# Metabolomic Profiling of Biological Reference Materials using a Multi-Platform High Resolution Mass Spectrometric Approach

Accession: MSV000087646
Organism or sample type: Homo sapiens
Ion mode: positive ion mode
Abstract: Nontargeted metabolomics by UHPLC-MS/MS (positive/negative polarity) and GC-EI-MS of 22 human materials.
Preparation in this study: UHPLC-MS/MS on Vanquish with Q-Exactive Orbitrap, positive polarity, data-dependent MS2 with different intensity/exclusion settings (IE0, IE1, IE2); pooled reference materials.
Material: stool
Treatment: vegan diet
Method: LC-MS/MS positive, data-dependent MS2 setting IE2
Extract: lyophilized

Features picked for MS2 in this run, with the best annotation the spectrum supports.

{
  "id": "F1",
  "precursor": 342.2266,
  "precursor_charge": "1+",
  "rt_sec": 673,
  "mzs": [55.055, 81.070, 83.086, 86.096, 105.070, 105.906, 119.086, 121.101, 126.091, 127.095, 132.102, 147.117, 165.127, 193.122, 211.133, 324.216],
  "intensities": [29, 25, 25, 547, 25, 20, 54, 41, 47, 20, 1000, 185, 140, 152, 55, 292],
  "ion": ["", "", "", "C5H12N+", "", "", "C9H11+", "C9H13+", "C7H12NO+", "", "C6H14NO2+", "C11H15+ loss of C7H17NO5", "C11H17O+ loss of C7H15NO4", "C12H17O2+ loss of C6H15NO3", "C12H19O3+ loss of C6H13NO2", "C18H30NO4+ loss of H2O"]
}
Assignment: Ion C18H32NO5+, likely [M+H]+ of C18H31NO5; structure open.

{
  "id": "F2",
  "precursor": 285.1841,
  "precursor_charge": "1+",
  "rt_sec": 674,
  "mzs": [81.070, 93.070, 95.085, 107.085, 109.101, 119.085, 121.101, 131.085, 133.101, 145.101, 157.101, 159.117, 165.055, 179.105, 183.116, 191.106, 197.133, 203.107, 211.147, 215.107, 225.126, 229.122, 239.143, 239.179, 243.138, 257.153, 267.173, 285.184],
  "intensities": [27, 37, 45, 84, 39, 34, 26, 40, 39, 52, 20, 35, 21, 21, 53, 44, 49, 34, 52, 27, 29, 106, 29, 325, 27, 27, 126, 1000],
  "ion": ["C6H9+", "C7H9+ loss of C12H16O2", "C7H11+ loss of C12H14O2", "C8H11+ loss of C11H14O2", "C8H13+ loss of C11H12O2", "C9H11+ loss of C10H14O2", "C9H13+ loss of C10H12O2", "C10H11+ loss of C9H14O2", "C10H13+ loss of C9H12O2", "C11H13+ loss of C8H12O2", "C12H13+ loss of C7H12O2", "C12H15+ loss of C7H10O2", "", "", "C14H15+ loss of C5H10O2", "C12H15O2+ loss of C7H10", "C15H17+ loss of C4H8O2", "C13H15O2+ loss of C6H10", "C16H19+ loss of C3H6O2", "C14H15O2+ loss of C5H10", "C16H17O+ loss of C3H8O", "C15H17O2+ loss of C4H8", "C17H19O+ loss of C2H6O", "C18H23+ loss of CH2O2", "C16H19O2+ loss of C3H6", "C17H21O2+ loss of C2H4", "C19H23O+ loss of H2O", "C19H25O2+ (precursor)"]
}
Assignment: The ion is C19H25O2+.

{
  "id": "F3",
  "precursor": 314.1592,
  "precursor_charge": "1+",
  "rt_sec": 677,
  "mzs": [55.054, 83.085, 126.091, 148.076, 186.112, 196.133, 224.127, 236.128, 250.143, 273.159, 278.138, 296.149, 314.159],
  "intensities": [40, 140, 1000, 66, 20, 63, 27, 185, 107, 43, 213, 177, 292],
  "ion": ["C4H7+", "C6H11+", "C7H12NO+ loss of C8H12O5", "C9H10NO+ loss of C6H14O5", "", "C11H18NO2+ loss of C4H6O4", "", "C13H18NO3+ loss of C2H6O3", "C14H20NO3+ loss of CH2O2 + H2O", "", "C15H20NO4+ loss of 2 H2O", "C15H22NO5+ loss of H2O", "C15H24NO6+ (precursor)"]
}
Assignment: The ion is C15H24NO6+.

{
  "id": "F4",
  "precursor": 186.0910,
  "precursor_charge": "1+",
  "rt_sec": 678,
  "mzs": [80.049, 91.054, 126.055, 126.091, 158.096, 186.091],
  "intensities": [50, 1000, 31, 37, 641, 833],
  "ion": ["C5H6N+ loss of C7H6O", "C7H7+ loss of C5H5NO", "", "", "C11H12N+ loss of CO", "C12H12NO+ (precursor)"]
}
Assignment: The ion is C12H12NO+.

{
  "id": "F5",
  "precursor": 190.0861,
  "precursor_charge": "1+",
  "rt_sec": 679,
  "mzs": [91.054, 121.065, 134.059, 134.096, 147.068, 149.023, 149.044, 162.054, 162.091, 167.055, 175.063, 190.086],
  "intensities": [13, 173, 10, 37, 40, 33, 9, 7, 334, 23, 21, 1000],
  "ion": ["", "C8H9O+ loss of C3H3NO", "", "C9H12N+ loss of C2O2", "C9H9NO+•", "", "", "", "C10H12NO+ loss of CO", "", "", "C11H12NO2+ (precursor)"]
}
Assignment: The ion is C11H12NO2+.

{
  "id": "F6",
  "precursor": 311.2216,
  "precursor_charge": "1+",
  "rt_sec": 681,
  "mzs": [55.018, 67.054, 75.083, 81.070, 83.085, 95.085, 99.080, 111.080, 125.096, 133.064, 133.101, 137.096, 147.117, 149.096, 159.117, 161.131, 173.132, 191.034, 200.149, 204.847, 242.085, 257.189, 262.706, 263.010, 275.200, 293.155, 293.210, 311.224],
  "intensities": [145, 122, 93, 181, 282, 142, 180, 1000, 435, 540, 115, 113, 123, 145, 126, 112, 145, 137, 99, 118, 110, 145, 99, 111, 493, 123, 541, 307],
  "ion": ["C3H3O+", "C5H7+", "", "C6H9+", "C6H11+", "C7H11+", "C6H11O+", "C7H11O+", "C8H13O+ loss of C10H18O3", "C9H9O+ loss of C9H22O3", "C10H13+ loss of C8H18O4", "C9H13O+ loss of C9H18O3", "C11H15+ loss of C7H16O4", "C10H13O+ loss of C8H18O3", "C12H15+ loss of C6H16O4", "", "", "", "", "", "", "C18H25O+ loss of 3 H2O", "", "", "C18H27O2+ loss of 2 H2O", "", "C18H29O3+ loss of H2O", "C18H31O4+ (precursor)"]
}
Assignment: The ion is C18H31O4+.

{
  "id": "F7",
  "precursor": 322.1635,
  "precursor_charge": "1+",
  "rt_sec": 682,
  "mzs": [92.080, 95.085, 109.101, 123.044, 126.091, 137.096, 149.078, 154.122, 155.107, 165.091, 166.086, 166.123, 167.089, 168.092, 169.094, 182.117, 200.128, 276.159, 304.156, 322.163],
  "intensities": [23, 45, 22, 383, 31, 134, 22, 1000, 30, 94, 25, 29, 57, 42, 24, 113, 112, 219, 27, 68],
  "ion": ["", "C7H11+", "", "C7H7O2+ loss of C10H17NO3", "", "C9H13O+ loss of C8H11NO4", "", "C9H16NO+ loss of C8H8O4", "", "C10H13O2+ loss of C7H11NO3", "", "", "", "", "", "C10H16NO2+ loss of C7H8O3", "C10H18NO3+ loss of C7H6O2", "C16H22NO3+ loss of CH2O2", "", "C17H24NO5+ (precursor)"]
}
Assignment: C17H24NO5+ fits the precursor and fragments; [M+H]+ of C17H23NO5. Structure not assigned.

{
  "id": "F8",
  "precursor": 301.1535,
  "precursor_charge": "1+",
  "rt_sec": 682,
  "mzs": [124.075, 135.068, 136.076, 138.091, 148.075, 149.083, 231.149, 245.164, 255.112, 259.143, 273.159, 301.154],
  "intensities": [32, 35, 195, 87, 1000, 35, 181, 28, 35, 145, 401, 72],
  "ion": ["", "", "C8H10NO+ loss of C9H11NO2", "C8H12NO+ loss of C9H9NO2", "C9H10NO+ loss of C8H11NO2", "", "C14H19N2O+ loss of C3H2O2", "", "", "C15H19N2O2+ loss of C2H2O", "C16H21N2O2+ loss of CO", "C17H21N2O3+ (precursor)"]
}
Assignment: The ion is C17H21N2O3+.

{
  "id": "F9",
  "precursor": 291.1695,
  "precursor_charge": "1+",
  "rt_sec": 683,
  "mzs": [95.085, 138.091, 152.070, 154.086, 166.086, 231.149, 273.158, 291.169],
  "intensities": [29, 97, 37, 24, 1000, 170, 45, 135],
  "ion": ["", "C8H12NO+ loss of C8H11NO2", "", "", "C9H12NO2+ loss of C7H11NO", "C14H19N2O+ loss of C2H4O2", "C16H21N2O2+ loss of H2O", "C16H23N2O3+ (precursor)"]
}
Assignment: The ion is C16H23N2O3+.

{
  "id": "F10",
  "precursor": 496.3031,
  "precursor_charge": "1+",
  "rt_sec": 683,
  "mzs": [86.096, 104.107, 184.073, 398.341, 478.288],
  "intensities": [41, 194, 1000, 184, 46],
  "ion": ["C5H12N+", "C5H14NO+", "C5H15NO4P+", "", ""]
}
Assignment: Lipid PC 15:0 (C23H46NO8P, [M+H]+); chains and positions are not fixed.

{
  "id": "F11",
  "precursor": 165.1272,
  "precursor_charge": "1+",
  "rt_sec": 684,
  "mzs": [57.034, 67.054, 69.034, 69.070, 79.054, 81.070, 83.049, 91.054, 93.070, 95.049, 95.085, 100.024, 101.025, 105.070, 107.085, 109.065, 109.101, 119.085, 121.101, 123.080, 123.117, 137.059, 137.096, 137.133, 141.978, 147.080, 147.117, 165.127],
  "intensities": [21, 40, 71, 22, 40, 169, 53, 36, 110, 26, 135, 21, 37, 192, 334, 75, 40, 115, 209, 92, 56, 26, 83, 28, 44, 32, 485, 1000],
  "ion": ["C3H5O+ loss of C8H12", "C5H7+ loss of C6H10O", "C4H5O+ loss of C7H12", "C5H9+ loss of C6H8O", "C6H7+ loss of C5H10O", "C6H9+ loss of C5H8O", "C5H7O+ loss of C6H10", "C7H7+ loss of C4H10O", "C7H9+ loss of C4H8O", "C6H7O+ loss of C5H10", "C7H11+ loss of C4H6O", "", "", "C8H9+ loss of C3H8O", "C8H11+ loss of C3H6O", "C7H9O+ loss of C4H8", "C8H13+ loss of C3H4O", "C9H11+ loss of C2H6O", "C9H13+ loss of C2H4O", "C8H11O+ loss of C3H6", "C9H15+ loss of C2H2O", "", "C9H13O+ loss of C2H4", "C10H17+ loss of CO", "", "", "C11H15+ loss of H2O", "C11H17O+ (precursor)"]
}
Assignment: The ion is C11H17O+.

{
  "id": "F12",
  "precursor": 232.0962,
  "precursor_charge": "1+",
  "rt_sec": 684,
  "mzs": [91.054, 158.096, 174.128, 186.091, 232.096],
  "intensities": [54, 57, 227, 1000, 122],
  "ion": ["C7H7+ loss of C6H7NO3", "C11H12N+ loss of C2H2O3", "", "C12H12NO+ loss of CH2O2", "C13H14NO3+ (precursor)"]
}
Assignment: Ion C13H14NO3+, likely [M+H]+ of C13H13NO3; structure open.

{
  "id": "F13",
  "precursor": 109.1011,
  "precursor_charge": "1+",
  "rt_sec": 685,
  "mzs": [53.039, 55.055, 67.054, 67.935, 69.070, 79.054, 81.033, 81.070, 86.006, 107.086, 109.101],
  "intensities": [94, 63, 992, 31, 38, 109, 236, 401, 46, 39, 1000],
  "ion": ["C4H5+ loss of C4H8", "C4H7+ loss of C4H6", "C5H7+ loss of C3H6", "", "", "C6H7+ loss of C2H6", "", "C6H9+ loss of C2H4", "", "", "C8H13+ (precursor)"]
}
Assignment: The ion is C8H13+.

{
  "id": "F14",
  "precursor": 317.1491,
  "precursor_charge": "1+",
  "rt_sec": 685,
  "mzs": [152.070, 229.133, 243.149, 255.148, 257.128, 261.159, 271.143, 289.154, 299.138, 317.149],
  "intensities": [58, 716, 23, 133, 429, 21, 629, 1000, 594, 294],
  "ion": ["C8H10NO2+ loss of C9H11NO2", "C14H17N2O+ loss of C3H4O3", "", "C16H19N2O+ loss of CH2O3", "C15H17N2O2+ loss of C2H4O2", "", "C16H19N2O2+ loss of CH2O2", "C16H21N2O3+ loss of CO", "C17H19N2O3+ loss of H2O", "C17H21N2O4+ (precursor)"]
}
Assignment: Ion C17H21N2O4+, likely [M+H]+ of C17H20N2O4; structure open.
Chance of each structure for C17H20N2O4 [M+H]+: CCC1=C(C)C(=O)NC1=Cc1[nH]c(C=O)c(CCC(=O)O)c1C (in silico) (11%) | CCC1=C(C)C(=Cc2[nH]c(C=O)c(CCC(=O)O)c2C)NC1=O (in silico) (5%) | something else (84%)

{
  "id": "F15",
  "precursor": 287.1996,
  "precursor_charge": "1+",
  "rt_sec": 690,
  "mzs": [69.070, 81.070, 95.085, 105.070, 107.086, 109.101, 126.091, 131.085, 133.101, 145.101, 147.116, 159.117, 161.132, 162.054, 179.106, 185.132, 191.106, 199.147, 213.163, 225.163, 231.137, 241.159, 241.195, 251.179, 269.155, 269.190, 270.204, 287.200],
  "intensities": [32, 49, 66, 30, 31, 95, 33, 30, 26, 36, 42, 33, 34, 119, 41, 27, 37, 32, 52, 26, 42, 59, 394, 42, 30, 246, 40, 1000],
  "ion": ["C5H9+", "C6H9+", "C7H11+ loss of C12H16O2", "C8H9+ loss of C11H18O2", "C8H11+ loss of C11H16O2", "C8H13+ loss of C11H14O2", "", "C10H11+ loss of C9H16O2", "C10H13+ loss of C9H14O2", "C11H13+ loss of C8H14O2", "C11H15+ loss of C8H12O2", "C12H15+ loss of C7H12O2", "C12H17+ loss of C7H10O2", "", "C11H15O2+ loss of C8H12", "C14H17+ loss of C5H10O2", "C12H15O2+ loss of C7H12", "C15H19+ loss of C4H8O2", "C16H21+ loss of C3H6O2", "C17H21+ loss of C2H6O2", "C15H19O2+ loss of C4H8", "C17H21O+ loss of C2H6O", "C18H25+ loss of CH2O2", "C19H23+ loss of 2 H2O", "", "C19H25O+ loss of H2O", "", "C19H27O2+ (precursor)"]
}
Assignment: The ion is C19H27O2+.

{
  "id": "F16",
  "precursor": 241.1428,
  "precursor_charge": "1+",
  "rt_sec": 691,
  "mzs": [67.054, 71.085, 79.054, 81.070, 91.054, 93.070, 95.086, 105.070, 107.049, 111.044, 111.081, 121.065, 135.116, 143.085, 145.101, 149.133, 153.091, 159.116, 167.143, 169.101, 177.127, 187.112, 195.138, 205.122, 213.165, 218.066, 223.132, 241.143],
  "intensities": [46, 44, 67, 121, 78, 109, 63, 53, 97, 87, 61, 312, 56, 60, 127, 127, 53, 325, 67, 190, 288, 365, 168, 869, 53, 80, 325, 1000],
  "ion": ["C5H7+ loss of C8H14O4", "C5H11+ loss of C8H10O4", "C6H7+ loss of C7H14O4", "C6H9+ loss of C7H12O4", "C7H7+ loss of C6H14O4", "C7H9+ loss of C6H12O4", "C7H11+ loss of C6H10O4", "C8H9+ loss of C5H12O4", "C7H7O+ loss of C6H14O3", "C6H7O2+ loss of C7H14O2", "C7H11O+ loss of C6H10O3", "C8H9O+ loss of C5H12O3", "C10H15+ loss of C3H6O4", "C11H11+ loss of C2H10O4", "C11H13+ loss of C2H8O4", "C11H17+ loss of C2H4O4", "C9H13O2+ loss of C4H8O2", "C12H15+ loss of CH6O4", "C11H19O+ loss of C2H2O3", "C13H13+ loss of H8O4", "C12H17O+ loss of CH2O2 + H2O", "C13H15O+ loss of 3 H2O", "C12H19O2+ loss of CH2O2", "C13H17O2+ loss of 2 H2O", "", "", "C13H19O3+ loss of H2O", "C13H21O4+ (precursor)"]
}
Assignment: Ion C13H21O4+, likely [M+H]+ of C13H20O4; structure open.

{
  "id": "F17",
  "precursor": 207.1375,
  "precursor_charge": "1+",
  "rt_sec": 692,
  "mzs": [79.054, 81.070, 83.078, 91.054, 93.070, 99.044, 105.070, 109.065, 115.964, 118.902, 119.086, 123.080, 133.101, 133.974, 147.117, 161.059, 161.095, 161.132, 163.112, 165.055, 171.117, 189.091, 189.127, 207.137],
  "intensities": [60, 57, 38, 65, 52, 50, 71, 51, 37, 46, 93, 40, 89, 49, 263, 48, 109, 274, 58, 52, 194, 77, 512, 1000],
  "ion": ["C6H7+ loss of C7H12O2", "C6H9+ loss of C7H10O2", "", "C7H7+ loss of C6H12O2", "C7H9+ loss of C6H10O2", "C5H7O2+ loss of C8H12", "C8H9+ loss of C5H10O2", "C7H9O+ loss of C6H10O", "", "", "C9H11+ loss of C4H8O2", "C8H11O+ loss of C5H8O", "C10H13+ loss of C3H6O2", "", "C11H15+ loss of C2H4O2", "", "C11H13O+ loss of C2H6O", "C12H17+ loss of CH2O2", "C11H15O+ loss of C2H4O", "", "C13H15+ loss of 2 H2O", "", "C13H17O+ loss of H2O", "C13H19O2+ (precursor)"]
}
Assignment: The ion is C13H19O2+.

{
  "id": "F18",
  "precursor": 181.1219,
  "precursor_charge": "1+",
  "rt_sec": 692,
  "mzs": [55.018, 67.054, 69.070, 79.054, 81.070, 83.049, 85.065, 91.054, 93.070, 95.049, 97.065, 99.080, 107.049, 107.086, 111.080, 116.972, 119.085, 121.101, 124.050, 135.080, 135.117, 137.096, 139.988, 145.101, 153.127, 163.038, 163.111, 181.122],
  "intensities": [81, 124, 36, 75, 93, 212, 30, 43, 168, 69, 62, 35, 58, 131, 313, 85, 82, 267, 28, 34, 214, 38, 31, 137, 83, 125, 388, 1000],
  "ion": ["C3H3O+ loss of C8H14O", "C5H7+ loss of C6H10O2", "C5H9+ loss of C6H8O2", "C6H7+ loss of C5H10O2", "C6H9+ loss of C5H8O2", "C5H7O+ loss of C6H10O", "C5H9O+ loss of C6H8O", "C7H7+ loss of C4H10O2", "C7H9+ loss of C4H8O2", "C6H7O+ loss of C5H10O", "C6H9O+ loss of C5H8O", "C6H11O+ loss of C5H6O", "C7H7O+ loss of C4H10O", "C8H11+ loss of C3H6O2", "C7H11O+ loss of C4H6O", "", "C9H11+ loss of C2H6O2", "C9H13+ loss of C2H4O2", "", "C9H11O+ loss of C2H6O", "C10H15+ loss of CH2O2", "C9H13O+ loss of C2H4O", "", "C11H13+ loss of 2 H2O", "C10H17O+ loss of CO", "", "C11H15O+ loss of H2O", "C11H17O2+ (precursor)"]
}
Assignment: The ion is C11H17O2+.

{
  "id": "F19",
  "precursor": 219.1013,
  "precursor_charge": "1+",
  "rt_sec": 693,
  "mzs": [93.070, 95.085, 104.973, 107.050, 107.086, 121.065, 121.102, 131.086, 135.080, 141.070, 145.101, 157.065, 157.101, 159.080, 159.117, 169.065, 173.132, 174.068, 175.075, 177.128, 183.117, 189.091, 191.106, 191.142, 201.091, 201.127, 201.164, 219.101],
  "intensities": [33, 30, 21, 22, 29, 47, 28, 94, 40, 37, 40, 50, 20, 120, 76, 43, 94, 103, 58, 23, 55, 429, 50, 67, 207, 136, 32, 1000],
  "ion": ["C7H9+ loss of C6H6O3", "C7H11+ loss of C6H4O3", "", "C7H7O+ loss of C6H8O2", "C8H11+ loss of C5H4O3", "C8H9O+ loss of C5H6O2", "C9H13+ loss of C4H2O3", "C10H11+ loss of C3H4O3", "C9H11O+ loss of C4H4O2", "C11H9+ loss of C2H6O3", "C11H13+ loss of C2H2O3", "C11H9O+ loss of C2H6O2", "C12H13+ loss of CH2O3", "C11H11O+ loss of C2H4O2", "", "C12H9O+ loss of CH6O2", "", "C11H10O2+•", "C11H11O2+ loss of C2H4O", "", "", "C12H13O2+ loss of CH2O", "C12H15O2+ loss of CO", "", "C13H13O2+ loss of H2O", "", "", "C13H15O3+ (precursor)"]
}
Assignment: The ion is C13H15O3+.
Chance of each structure for C13H16O4 [M+H-H2O]+: CC(=O)c1ccc2c(c1)C(O)C(C(C)(C)O)O2 (8%) | COc1cc(C2OCC3COCC32)ccc1O (4%) | something else (88%)

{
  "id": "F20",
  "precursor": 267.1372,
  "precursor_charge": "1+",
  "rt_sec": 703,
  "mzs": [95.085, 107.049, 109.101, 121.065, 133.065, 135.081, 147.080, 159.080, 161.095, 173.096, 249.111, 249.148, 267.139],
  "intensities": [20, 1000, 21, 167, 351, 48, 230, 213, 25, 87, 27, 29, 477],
  "ion": ["", "C7H7O+ loss of C11H12O", "", "C8H9O+ loss of C10H10O", "C9H9O+ loss of C9H10O", "C9H11O+ loss of C9H8O", "C10H11O+ loss of C8H8O", "C11H11O+ loss of C7H8O", "", "C12H13O+ loss of C6H6O", "", "", "C18H19O2+ (precursor)"]
}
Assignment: The ion is C18H19O2+.
